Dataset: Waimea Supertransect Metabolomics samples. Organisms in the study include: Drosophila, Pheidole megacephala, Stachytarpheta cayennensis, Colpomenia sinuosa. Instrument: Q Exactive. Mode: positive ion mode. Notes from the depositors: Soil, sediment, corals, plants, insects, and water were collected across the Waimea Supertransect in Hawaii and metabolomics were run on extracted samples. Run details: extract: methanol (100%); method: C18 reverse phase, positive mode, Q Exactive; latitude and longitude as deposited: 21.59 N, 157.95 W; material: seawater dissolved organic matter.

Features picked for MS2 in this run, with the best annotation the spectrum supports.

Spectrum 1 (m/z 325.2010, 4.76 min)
Masse 107.086, Int. 382 (C8H11+); Masse 149.096, Int. 306 (C10H13O+);
Masse 159.117, Int. 327 (C12H15+); Masse 165.091, Int. 398 (C10H13O2+);
Masse 187.112, Int. 319; Masse 203.143, Int. 579 (C14H19O+);
Masse 205.123, Int. 999 (C13H17O2+); Masse 233.117, Int. 641;
Masse 249.148, Int. 314; Masse 251.128, Int. 641 (C14H19O4+ (C4H10O lost))
The ion is C18H29O5+. (p = 0.99)

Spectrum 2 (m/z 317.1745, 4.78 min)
Masse 93.071, Int. 187 (C7H9+); Masse 211.149, Int. 203 (C16H19+);
Masse 229.123, Int. 195 (C15H17O2+ (C4H8O2 lost)); Masse 257.118, Int. 329 (C16H17O3+ (C3H8O lost));
Masse 257.154, Int. 202 (C17H21O2+ (C2H4O2 lost)); Masse 271.170, Int. 411 (C18H23O2+ (CH2O2 lost));
Masse 285.113, Int. 192; Masse 299.165, Int. 410 (C19H23O3+ (H2O lost));
Masse 299.201, Int. 232; Masse 317.175, Int. 999 (precursor)
The ion is C19H25O4+. (p = 1.00)

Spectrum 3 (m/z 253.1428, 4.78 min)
Masse 107.086, Int. 500 (C8H11+); Masse 115.076, Int. 999 (C6H11O2+);
Masse 119.086, Int. 420 (C9H11+); Masse 133.101, Int. 615 (C10H13+);
Masse 137.060, Int. 888 (C8H9O2+); Masse 161.096, Int. 846 (C11H13O+ (C3H8O3 lost));
Masse 175.112, Int. 762 (C12H15O+ (C2H6O3 lost)); Masse 179.107, Int. 806 (C11H15O2+ (C3H6O2 lost));
Masse 193.123, Int. 696 (C12H17O2+ (C2H4O2 lost)); Masse 221.117, Int. 715 (C13H17O3+ (CH4O lost))
The ion is C14H21O4+. (p = 1.00)

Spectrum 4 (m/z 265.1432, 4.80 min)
Masse 109.065, Int. 263 (C7H9O+); Masse 119.086, Int. 256 (C9H11+);
Masse 145.101, Int. 347 (C11H13+); Masse 159.117, Int. 337 (C12H15+);
Masse 173.133, Int. 311 (C13H17+ (C2H4O4 lost)); Masse 201.128, Int. 288 (C14H17O+ (CH2O2 + H2O lost));
Masse 205.123, Int. 505 (C13H17O2+ (C2H4O2 lost)); Masse 219.138, Int. 655 (C14H19O2+ (CH2O2 lost));
Masse 247.133, Int. 492 (C15H19O3+ (H2O lost)); Masse 265.144, Int. 999 (precursor)
The ion is C15H21O4+. (p = 1.00)

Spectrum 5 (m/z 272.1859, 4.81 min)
Masse 95.086, Int. 85 (C7H11+); Masse 109.102, Int. 121 (C8H13+);
Masse 135.117, Int. 47 (C10H15+); Masse 139.076, Int. 64 (C8H11O2+);
Masse 149.133, Int. 66 (C11H17+); Masse 151.149, Int. 61 (C11H19+);
Masse 195.138, Int. 999 (C12H19O2+ (C2H7NO2 lost)); Masse 208.206, Int. 89;
Masse 254.212, Int. 333; Masse 255.159, Int. 549 (C14H23O4+ (NH3 lost))
Ion C14H26NO4+, likely [M+NH4]+ of C14H22O4; structure open. (p = 0.94)

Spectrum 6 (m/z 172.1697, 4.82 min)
Masse 89.940, Int. 8; Masse 107.951, Int. 7;
Masse 109.102, Int. 22 (C8H13+ (C2H9NO lost)); Masse 116.107, Int. 195 (C6H14NO+ (C4H8 lost));
Masse 130.159, Int. 208 (C8H20N+ (C2H2O lost)); Masse 130.966, Int. 21;
Masse 148.978, Int. 23; Masse 172.170, Int. 999 (precursor)
Ion C10H22NO+, likely [M+H]+ of C10H21NO; structure open. Class: Carboxylic acids and derivatives. (p = 0.98).
Chance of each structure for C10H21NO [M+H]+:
N,N-Dibutylacetamide, CCCCN(CCCC)C(C)=O (0.17)
other (0.83)

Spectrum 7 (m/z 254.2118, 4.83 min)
Masse 81.071, Int. 218 (C6H9+); Masse 83.086, Int. 180 (C6H11+);
Masse 95.086, Int. 339 (C7H11+); Masse 109.102, Int. 269 (C8H13+);
Masse 121.102, Int. 279 (C9H13+); Masse 135.117, Int. 204 (C10H15+);
Masse 152.143, Int. 178 (C10H18N+); Masse 208.206, Int. 453 (C14H26N+ (CH2O2 lost));
Masse 236.201, Int. 182 (C15H26NO+ (H2O lost)); Masse 254.212, Int. 999 (precursor)
The ion is C15H28NO2+. (p = 0.99)

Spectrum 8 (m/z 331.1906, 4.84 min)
Masse 159.117, Int. 191 (C12H15+); Masse 239.180, Int. 212 (C18H23+ (C2H4O4 lost));
Masse 253.123, Int. 193 (C17H17O2+ (C3H10O2 lost)); Masse 267.176, Int. 235 (C19H23O+ (CH2O2 + H2O lost));
Masse 271.134, Int. 223 (C17H19O3+ (C3H8O lost)); Masse 282.142, Int. 247;
Masse 285.186, Int. 408 (C19H25O2+ (CH2O2 lost)); Masse 313.144, Int. 265;
Masse 313.180, Int. 439 (C20H25O3+ (H2O lost)); Masse 331.191, Int. 999 (precursor)
The ion is C20H27O4+. (p = 0.99)

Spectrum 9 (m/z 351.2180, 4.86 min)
Masse 107.086, Int. 267 (C8H11+); Masse 109.102, Int. 360 (C8H13+);
Masse 119.086, Int. 314 (C9H11+); Masse 145.101, Int. 273 (C11H13+);
Masse 163.112, Int. 375 (C11H15O+); Masse 181.122, Int. 889 (C11H17O2+);
Masse 287.200, Int. 287; Masse 305.211, Int. 999 (C19H29O3+ (CH2O2 lost));
Masse 333.208, Int. 385 (C20H29O4+ (H2O lost)); Masse 351.218, Int. 523 (precursor)
Ion C20H31O5+, likely [M+H]+ of C20H30O5; structure open. (p = 0.84)

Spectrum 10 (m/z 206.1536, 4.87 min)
Masse 95.062, Int. 28; Masse 100.076, Int. 190 (C5H10NO+);
Masse 119.049, Int. 133 (C8H7O+ (C5H13N lost)); Masse 131.948, Int. 31;
Masse 133.065, Int. 828 (C9H9O+ (C4H11N lost)); Masse 146.105, Int. 42;
Masse 206.154, Int. 999 (precursor)
Ion C13H20NO+, likely [M+H]+ of C13H19NO; structure open. Class: Benzene and substituted derivatives. (p = 0.99)

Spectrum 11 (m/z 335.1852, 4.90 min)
Masse 97.029, Int. 679 (C5H5O2+); Masse 119.086, Int. 268 (C9H11+);
Masse 205.123, Int. 274 (C13H17O2+); Masse 233.117, Int. 992 (C14H17O3+);
Masse 289.181, Int. 317 (C18H25O3+ (CH2O2 lost)); Masse 303.160, Int. 355 (C18H23O4+ (CH4O lost));
Masse 317.175, Int. 359 (C19H25O4+ (H2O lost)); Masse 317.212, Int. 371;
Masse 318.214, Int. 752; Masse 335.185, Int. 999 (precursor)
The ion is C19H27O5+. (p = 1.00)

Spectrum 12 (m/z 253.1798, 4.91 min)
Masse 107.086, Int. 447 (C8H11+); Masse 109.102, Int. 499 (C8H13+);
Masse 119.086, Int. 443 (C9H11+); Masse 121.102, Int. 551 (C9H13+);
Masse 123.117, Int. 999 (C9H15+); Masse 133.102, Int. 450 (C10H13+);
Masse 175.148, Int. 421 (C13H19+ (C2H6O3 lost)); Masse 217.159, Int. 546 (C15H21O+ (2 H2O lost));
Masse 235.169, Int. 626 (C15H23O2+ (H2O lost)); Masse 253.180, Int. 434 (precursor)
Ion C15H25O3+, likely [M+H]+ of C15H24O3; structure open. (p = 0.84).
Chance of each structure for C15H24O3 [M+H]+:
7-methylidene-10-oxo-4-propan-2-ylundec-5-enoic acid, C=C(C=CC(CCC(=O)O)C(C)C)CCC(C)=O (0.20)
CC1CCC2C(C)(C)OC3OC4(C)CCC1C32O4 (0.13)
other (0.67)

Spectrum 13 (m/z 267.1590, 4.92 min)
Masse 107.086, Int. 218 (C8H11+); Masse 119.086, Int. 254 (C9H11+);
Masse 121.102, Int. 580 (C9H13+); Masse 165.091, Int. 318 (C10H13O2+);
Masse 175.148, Int. 369 (C13H19+ (C2H4O4 lost)); Masse 203.143, Int. 999 (C14H19O+ (CH2O2 + H2O lost));
Masse 207.137, Int. 185; Masse 221.154, Int. 497 (C14H21O2+ (CH2O2 lost));
Masse 231.138, Int. 261 (C15H19O2+ (2 H2O lost)); Masse 249.148, Int. 486
The ion is C15H23O4+. (p = 1.00)

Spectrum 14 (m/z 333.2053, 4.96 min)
Masse 93.071, Int. 153 (C7H9+); Masse 107.086, Int. 210 (C8H11+);
Masse 109.102, Int. 344 (C8H13+); Masse 121.102, Int. 168 (C9H13+);
Masse 135.117, Int. 191 (C10H15+); Masse 137.096, Int. 169 (C9H13O+);
Masse 179.070, Int. 250 (C10H11O3+); Masse 269.190, Int. 153 (C19H25O+ (CH2O2 + H2O lost));
Masse 315.195, Int. 181; Masse 333.206, Int. 999 (precursor)
The ion is C20H29O4+. (p = 1.00)

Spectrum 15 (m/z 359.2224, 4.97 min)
Masse 107.086, Int. 37; Masse 115.039, Int. 35;
Masse 205.086, Int. 230 (C12H13O3+); Masse 223.097, Int. 999 (C12H15O4+);
Masse 299.128, Int. 36; Masse 299.166, Int. 49 (C19H23O3+ (C3H8O lost));
Masse 341.138, Int. 34; Masse 341.175, Int. 42;
Masse 341.213, Int. 45 (C22H29O3+ (H2O lost)); Masse 359.222, Int. 632 (precursor)
The ion is C22H31O4+. (p = 1.00)

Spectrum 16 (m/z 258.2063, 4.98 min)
Masse 81.071, Int. 106 (C6H9+); Masse 83.086, Int. 77 (C6H11+);
Masse 95.086, Int. 86 (C7H11+); Masse 107.086, Int. 88 (C8H11+);
Masse 163.148, Int. 234 (C12H19+ (C2H9NO3 lost)); Masse 173.133, Int. 86 (C13H17+ (CH11NO3 lost));
Masse 180.175, Int. 255 (C12H22N+ (C2H6O3 lost)); Masse 181.159, Int. 106 (C12H21O+ (C2H7NO2 lost));
Masse 208.170, Int. 124 (C13H22NO+ (CH6O2 lost)); Masse 226.180, Int. 999 (C13H24NO2+ (CH4O lost))
Ion C14H28NO3+, likely [M+H]+ of C14H27NO3; structure open. (p = 0.99).
Chance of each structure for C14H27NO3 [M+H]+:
COC(=O)CCCCCCCCCCCC(N)=O (in silico) (0.09)
14-amino-14-oxotetradecanoic acid, NC(=O)CCCCCCCCCCCCC(=O)O (in silico) (0.03)
other (0.88)

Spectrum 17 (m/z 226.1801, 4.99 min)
Masse 81.071, Int. 336 (C6H9+); Masse 83.086, Int. 245 (C6H11+);
Masse 95.086, Int. 299 (C7H11+); Masse 97.102, Int. 177 (C7H13+);
Masse 107.086, Int. 235 (C8H11+); Masse 121.102, Int. 224 (C9H13+);
Masse 163.148, Int. 432 (C12H19+ (CH5NO2 lost)); Masse 180.175, Int. 945 (C12H22N+ (CH2O2 lost));
Masse 208.170, Int. 200 (C13H22NO+ (H2O lost)); Masse 226.180, Int. 999 (precursor)
Level 3: related to the [M+H-H2O]+ ion of Brassylic acid, O=C(O)CCCCCCCCCCCC(=O)O, with +HN -O (-0.9840 Da). (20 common, 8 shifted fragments) That gives C13H24NO2+. The scaffold is a hypothesis. Possibly an in-source product of 16.

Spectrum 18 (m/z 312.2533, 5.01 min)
Masse 81.071, Int. 85 (C6H9+); Masse 93.071, Int. 66 (C7H9+);
Masse 95.050, Int. 270 (C6H7O+); Masse 95.086, Int. 100 (C7H11+);
Masse 121.101, Int. 79 (C9H13+); Masse 135.117, Int. 72 (C10H15+);
Masse 263.128, Int. 83; Masse 277.216, Int. 999 (C18H29O2+ (H2O + NH3 lost));
Masse 294.243, Int. 253 (C18H32NO2+ (H2O lost)); Masse 295.227, Int. 400 (C18H31O3+ (NH3 lost))
The ion is C18H34NO3+. (p = 1.00)

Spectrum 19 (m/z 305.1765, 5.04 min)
Masse 91.055, Int. 468 (C7H7+); Masse 93.071, Int. 223 (C7H9+);
Masse 185.133, Int. 244 (C14H17+); Masse 227.143, Int. 355;
Masse 245.118, Int. 380 (C15H17O3+ (C3H8O lost)); Masse 245.154, Int. 258 (C16H21O2+ (C2H4O2 lost));
Masse 259.170, Int. 264 (C17H23O2+ (CH2O2 lost)); Masse 273.149, Int. 322 (C17H21O3+ (CH4O lost));
Masse 287.165, Int. 308 (C18H23O3+ (H2O lost)); Masse 305.175, Int. 999 (precursor)
The ion is C18H25O4+. (p = 1.00)

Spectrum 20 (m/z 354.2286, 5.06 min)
Masse 107.086, Int. 101 (C8H11+); Masse 125.096, Int. 109 (C8H13O+);
Masse 137.097, Int. 170 (C9H13O+); Masse 153.091, Int. 248 (C9H13O2+);
Masse 255.174, Int. 102 (C18H23O+ (CH9NO4 lost)); Masse 273.185, Int. 427 (C18H25O2+ (CH7NO3 lost));
Masse 275.165, Int. 156 (C17H23O3+ (C2H9NO2 lost)); Masse 291.196, Int. 282 (C18H27O3+ (CH5NO2 lost));
Masse 301.180, Int. 642 (C19H25O3+ (2 H2O + NH3 lost)); Masse 319.191, Int. 999 (C19H27O4+ (H2O + NH3 lost))
Best ion formula, uncertain: C19H32NO5+. (p = 0.90)

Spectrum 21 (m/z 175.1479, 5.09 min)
Masse 81.071, Int. 174 (C6H9+ (C7H10 lost)); Masse 91.055, Int. 199 (C7H7+ (C6H12 lost));
Masse 93.071, Int. 151 (C7H9+ (C6H10 lost)); Masse 95.086, Int. 145 (C7H11+ (C6H8 lost));
Masse 105.070, Int. 282 (C8H9+ (C5H10 lost)); Masse 107.086, Int. 79 (C8H11+ (C5H8 lost));
Masse 119.086, Int. 412 (C9H11+ (C4H8 lost)); Masse 133.101, Int. 402 (C10H13+ (C3H6 lost));
Masse 147.117, Int. 234 (C11H15+ (C2H4 lost)); Masse 175.148, Int. 999 (precursor)
The ion is C13H19+. Possibly formed in the source. (p = 1.00)

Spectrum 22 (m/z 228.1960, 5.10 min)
Masse 81.071, Int. 405 (C6H9+); Masse 83.086, Int. 333 (C6H11+);
Masse 93.070, Int. 133 (C7H9+); Masse 95.086, Int. 999 (C7H11+);
Masse 97.102, Int. 259 (C7H13+); Masse 109.102, Int. 636 (C8H13+);
Masse 119.086, Int. 187 (C9H11+); Masse 133.101, Int. 230 (C10H13+ (C3H13NO2 lost));
Masse 175.148, Int. 685 (C13H19+ (2 H2O + NH3 lost)); Masse 193.159, Int. 271 (C13H21O+ (H2O + NH3 lost))
The ion is C13H26NO2+. (p = 1.00)

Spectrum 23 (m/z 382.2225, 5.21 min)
Masse 149.096, Int. 46 (C10H13O+); Masse 195.102, Int. 78 (C11H15O3+);
Masse 245.154, Int. 43 (C16H21O2+); Masse 247.170, Int. 49 (C16H23O2+);
Masse 273.185, Int. 67; Masse 293.175, Int. 65 (C17H25O4+ (C3H7NO2 lost));
Masse 301.180, Int. 250 (C19H25O3+ (CH7NO3 lost)); Masse 305.175, Int. 231 (C18H25O4+ (C2H7NO2 lost));
Masse 319.191, Int. 74 (C19H27O4+ (CH5NO2 lost)); Masse 347.186, Int. 999 (C20H27O5+ (H2O + NH3 lost))
Ion C20H32NO6+, likely [M+NH4]+ of C20H28O6; structure open. (p = 0.99)

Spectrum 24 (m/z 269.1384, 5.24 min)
Masse 107.086, Int. 196 (C8H11+); Masse 121.102, Int. 544 (C9H13+);
Masse 135.081, Int. 143 (C9H11O+); Masse 149.096, Int. 999 (C10H13O+);
Masse 163.076, Int. 98 (C10H11O2+); Masse 177.091, Int. 641 (C11H13O2+ (C3H8O3 lost));
Masse 181.123, Int. 102 (C11H17O2+ (C3H4O3 lost)); Masse 191.107, Int. 145 (C12H15O2+ (C2H6O3 lost));
Masse 209.117, Int. 404 (C12H17O3+ (C2H4O2 lost)); Masse 237.113, Int. 122 (C13H17O4+ (CH4O lost))
The ion is C14H21O5+. (p = 1.00)

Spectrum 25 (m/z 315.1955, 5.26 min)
Masse 81.071, Int. 148 (C6H9+); Masse 95.086, Int. 147 (C7H11+);
Masse 107.086, Int. 141 (C8H11+); Masse 109.102, Int. 138 (C8H13+);
Masse 159.117, Int. 144 (C12H15+); Masse 217.159, Int. 344 (C15H21O+ (C5H6O2 lost));
Masse 245.191, Int. 201 (C17H25O+ (C3H2O2 lost)); Masse 273.185, Int. 397 (C18H25O2+ (C2H2O lost));
Masse 297.186, Int. 139 (C20H25O2+ (H2O lost)); Masse 315.197, Int. 999 (precursor)
The ion is C20H27O3+. (p = 0.99)

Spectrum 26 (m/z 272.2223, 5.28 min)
Masse 81.071, Int. 84 (C6H9+); Masse 95.086, Int. 154 (C7H11+);
Masse 97.102, Int. 59 (C7H13+); Masse 121.101, Int. 113 (C9H13+);
Masse 177.164, Int. 165 (C13H21+ (C2H9NO3 lost)); Masse 187.149, Int. 81 (C14H19+ (CH11NO3 lost));
Masse 194.191, Int. 207 (C13H24N+ (C2H6O3 lost)); Masse 195.175, Int. 82 (C13H23O+ (C2H7NO2 lost));
Masse 222.185, Int. 91 (C14H24NO+ (CH6O2 lost)); Masse 240.196, Int. 999 (C14H26NO2+ (CH4O lost))
Ion C15H30NO3+, likely [M+H]+ of C15H29NO3; structure open. (p = 0.99)

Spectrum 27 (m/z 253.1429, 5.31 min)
Masse 95.050, Int. 70 (C6H7O+); Masse 105.034, Int. 37;
Masse 107.086, Int. 24; Masse 119.086, Int. 23;
Masse 137.060, Int. 211 (C8H9O2+); Masse 163.076, Int. 39;
Masse 179.107, Int. 999 (C11H15O2+ (C3H6O2 lost)); Masse 221.118, Int. 101 (C13H17O3+ (CH4O lost));
Masse 235.169, Int. 26; Masse 253.141, Int. 100
Ion C14H21O4+, likely [M+H]+ of C14H20O4; structure open. (p = 0.89)

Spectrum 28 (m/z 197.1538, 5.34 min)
Masse 83.086, Int. 52 (C6H11+); Masse 95.086, Int. 134 (C7H11+);
Masse 97.102, Int. 52 (C7H13+); Masse 109.065, Int. 55 (C7H9O+ (C5H12O lost));
Masse 109.102, Int. 55 (C8H13+ (C4H8O2 lost)); Masse 123.081, Int. 147 (C8H11O+ (C4H10O lost));
Masse 127.076, Int. 92 (C7H11O2+ (C5H10 lost)); Masse 141.091, Int. 44 (C8H13O2+ (C4H8 lost));
Masse 151.148, Int. 54 (C11H19+ (CH2O2 lost)); Masse 197.154, Int. 999 (precursor)
Ion C12H21O2+, likely [M+H]+ of C12H20O2; structure open. (p = 0.99).
Chance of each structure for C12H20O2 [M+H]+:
3,4,5-Trimethyl-5-pentyl-5H-furan-2-one, CCCCCC1(C)OC(=O)C(C)=C1C (0.09)
2-hexyl-2,5-dimethylfuran-3-one, CCCCCCC1(C)OC(C)=CC1=O (0.04)
4-hexyl-5,5-dimethylfuran-2-one, CCCCCCC1=CC(=O)OC1(C)C (0.03)
other (0.84)

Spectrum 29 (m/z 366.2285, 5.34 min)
Masse 133.102, Int. 49 (C10H13+); Masse 151.112, Int. 474 (C10H15O+);
Masse 247.170, Int. 50 (C16H23O2+); Masse 257.190, Int. 112 (C18H25O+);
Masse 267.174, Int. 53; Masse 275.201, Int. 158 (C18H27O2+ (C2H5NO3 lost));
Masse 285.185, Int. 543 (C19H25O2+ (CH7NO3 lost)); Masse 303.196, Int. 335 (C19H27O3+ (CH5NO2 lost));
Masse 331.191, Int. 999 (C20H27O4+ (H2O + NH3 lost)); Masse 349.201, Int. 825 (C20H29O5+ (NH3 lost))
Ion C20H32NO5+, likely [M+NH4]+ of C20H28O5; structure open. (p = 0.97)

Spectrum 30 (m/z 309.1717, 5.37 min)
Masse 101.060, Int. 603 (C5H9O2+); Masse 107.086, Int. 119 (C8H11+);
Masse 129.055, Int. 621 (C6H9O3+); Masse 135.117, Int. 165 (C10H15+);
Masse 145.102, Int. 479 (C11H13+); Masse 163.112, Int. 999 (C11H15O+);
Masse 231.138, Int. 372 (C15H19O2+ (C2H6O3 lost)); Masse 249.148, Int. 277;
Masse 259.133, Int. 543 (C16H19O3+ (CH6O2 lost)); Masse 277.144, Int. 404 (C16H21O4+ (CH4O lost))
The ion is C17H25O5+. (p = 1.00)

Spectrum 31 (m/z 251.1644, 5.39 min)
Masse 83.050, Int. 403 (C5H7O+); Masse 83.086, Int. 179 (C6H11+);
Masse 107.086, Int. 153 (C8H11+); Masse 149.096, Int. 158 (C10H13O+);
Masse 177.092, Int. 230 (C11H13O2+ (C4H10O lost)); Masse 191.107, Int. 138 (C12H15O2+ (C3H8O lost));
Masse 191.143, Int. 140 (C13H19O+ (C2H4O2 lost)); Masse 195.102, Int. 731 (C11H15O3+ (C4H8 lost));
Masse 233.154, Int. 155 (C15H21O2+ (H2O lost)); Masse 251.165, Int. 999 (precursor)
Ion C15H23O3+, likely [M+H]+ of C15H22O3; structure open. (p = 0.96)

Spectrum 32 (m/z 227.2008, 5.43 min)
Masse 81.071, Int. 295 (C6H9+); Masse 95.086, Int. 999 (C7H11+);
Masse 107.086, Int. 427 (C8H11+); Masse 109.102, Int. 992 (C8H13+);
Masse 121.102, Int. 634 (C9H13+); Masse 123.117, Int. 455 (C9H15+);
Masse 135.117, Int. 503; Masse 149.133, Int. 605 (C11H17+ (C3H10O2 lost));
Masse 151.148, Int. 841 (C11H19+ (C3H8O2 lost)); Masse 191.180, Int. 675 (C14H23+ (2 H2O lost))
The ion is C14H27O2+. (p = 1.00)

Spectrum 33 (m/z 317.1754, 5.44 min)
Masse 109.102, Int. 165 (C8H13+); Masse 133.065, Int. 162 (C9H9O+);
Masse 137.060, Int. 448 (C8H9O2+); Masse 137.096, Int. 228 (C9H13O+);
Masse 151.076, Int. 302 (C9H11O2+); Masse 179.071, Int. 999 (C10H11O3+);
Masse 243.174, Int. 153; Masse 271.169, Int. 791 (C18H23O2+ (CH2O2 lost));
Masse 289.180, Int. 409 (C18H25O3+ (CO lost)); Masse 317.175, Int. 501 (precursor)
The ion is C19H25O4+. (p = 0.99)

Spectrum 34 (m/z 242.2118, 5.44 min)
Masse 81.070, Int. 579 (C6H9+); Masse 83.086, Int. 432 (C6H11+);
Masse 95.086, Int. 999 (C7H11+); Masse 97.102, Int. 633 (C7H13+);
Masse 109.102, Int. 771 (C8H13+); Masse 119.086, Int. 232 (C9H11+);
Masse 133.101, Int. 376 (C10H13+); Masse 189.164, Int. 898 (C14H21+ (2 H2O + NH3 lost));
Masse 207.176, Int. 303 (C14H23O+ (H2O + NH3 lost)); Masse 242.212, Int. 274 (precursor)
The ion is C14H28NO2+. (p = 1.00)

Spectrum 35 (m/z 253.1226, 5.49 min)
Masse 105.034, Int. 51 (C7H5O+); Masse 119.086, Int. 24;
Masse 175.076, Int. 904 (C11H11O2+ (C6H6 lost)); Masse 178.078, Int. 35;
Masse 193.102, Int. 22; Masse 207.081, Int. 109 (C15H11O+ (C2H6O lost));
Masse 220.088, Int. 54; Masse 235.112, Int. 999 (C17H15O+ (H2O lost));
Masse 253.122, Int. 592 (precursor)
Ion C17H17O2+, likely [M+H]+ of C17H16O2; structure open. (p = 0.99)

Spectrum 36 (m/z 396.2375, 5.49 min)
Masse 149.097, Int. 39; Masse 195.102, Int. 65 (C11H15O3+);
Masse 247.169, Int. 49; Masse 273.186, Int. 91 (C18H25O2+);
Masse 283.170, Int. 42 (C19H23O2+); Masse 293.176, Int. 57 (C17H25O4+);
Masse 301.180, Int. 258 (C19H25O3+ (C2H9NO3 lost)); Masse 305.175, Int. 212 (C18H25O4+ (C3H9NO2 lost));
Masse 319.190, Int. 79; Masse 347.186, Int. 999 (C20H27O5+ (CH7NO lost))
Ion C21H34NO6+, likely [M+NH4]+ of C21H30O6; structure open. (p = 0.97)

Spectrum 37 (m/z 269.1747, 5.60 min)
Masse 95.086, Int. 210 (C7H11+); Masse 107.086, Int. 261 (C8H11+);
Masse 121.101, Int. 177 (C9H13+); Masse 123.117, Int. 301 (C9H15+);
Masse 141.091, Int. 235 (C8H13O2+); Masse 147.117, Int. 230 (C11H15+);
Masse 149.133, Int. 270 (C11H17+); Masse 165.128, Int. 999 (C11H17O+);
Masse 209.154, Int. 337 (C13H21O2+ (C2H4O2 lost)); Masse 269.173, Int. 421 (precursor)
The ion is C15H25O4+. (p = 0.99)

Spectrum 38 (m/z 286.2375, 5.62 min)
Masse 95.086, Int. 145 (C7H11+); Masse 109.102, Int. 113 (C8H13+);
Masse 121.102, Int. 112 (C9H13+); Masse 135.117, Int. 96 (C10H15+);
Masse 165.128, Int. 79; Masse 191.180, Int. 140 (C14H23+ (C2H9NO3 lost));
Masse 208.206, Int. 174 (C14H26N+ (C2H6O3 lost)); Masse 236.201, Int. 98 (C15H26NO+ (CH6O2 lost));
Masse 254.212, Int. 999 (C15H28NO2+ (CH4O lost)); Masse 269.175, Int. 164
Ion C16H32NO3+, likely [M+H]+ of C16H31NO3; structure open. (p = 0.98)
